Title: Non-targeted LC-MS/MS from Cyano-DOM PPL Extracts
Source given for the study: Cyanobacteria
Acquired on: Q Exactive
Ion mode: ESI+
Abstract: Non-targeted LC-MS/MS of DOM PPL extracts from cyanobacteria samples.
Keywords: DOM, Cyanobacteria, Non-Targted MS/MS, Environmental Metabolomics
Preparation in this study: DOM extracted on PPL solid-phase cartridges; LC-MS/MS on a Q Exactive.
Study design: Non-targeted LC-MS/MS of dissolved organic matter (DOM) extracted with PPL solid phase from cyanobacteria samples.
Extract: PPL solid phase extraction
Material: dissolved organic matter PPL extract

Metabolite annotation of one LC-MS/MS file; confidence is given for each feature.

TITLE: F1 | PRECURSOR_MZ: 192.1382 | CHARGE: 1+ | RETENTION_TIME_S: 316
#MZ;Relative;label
58.065;13;C3H8N+
105.070;10;C8H9+ (C4H9NO lost)
128.019;3;
133.065;53;C9H9O+ (C3H9N lost)
192.138;100;C12H18NO+ (precursor)
//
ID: Composition C12H18NO+; not identified further. Confidence 0.91.
Chance of each structure for C12H18NO [M]+: (4-acetylphenyl)methyl-trimethylazanium, CC(=O)c1ccc(C[N+](C)(C)C)cc1, p=0.30; none of these, p=0.70

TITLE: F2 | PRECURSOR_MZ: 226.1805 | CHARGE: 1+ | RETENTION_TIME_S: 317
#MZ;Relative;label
69.070;9;C5H9+
81.070;19;C6H9+
83.086;21;C6H11+
95.086;16;C7H11+
97.102;12;C7H13+
107.086;12;C8H11+
117.980;19;
121.101;11;C9H13+
161.970;25;
163.148;26;C12H19+ (CH5NO2 lost)
180.175;49;C12H22N+ (CH2O2 lost)
181.158;11;C12H21O+ (CH3NO lost)
198.185;11;C12H24NO+ (CO lost)
226.180;100;C13H24NO2+ (precursor)
//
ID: Composition C13H24NO2+; not identified further. Confidence 1.00.

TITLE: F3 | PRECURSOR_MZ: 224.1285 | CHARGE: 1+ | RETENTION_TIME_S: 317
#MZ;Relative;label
58.065;9;C3H8N+
60.081;6;C3H10N+
79.054;6;C6H7+
91.054;3;C7H7+
93.070;19;C7H9+
113.964;12;
119.049;4;C8H7O+
121.065;16;C8H9O+
131.974;4;
141.959;11;
159.969;14;
165.055;33;C9H9O3+ (C3H9N lost)
200.972;4;
224.128;100;C12H18NO3+ (precursor)
//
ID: Composition C12H18NO3+; not identified further. Confidence 1.00.
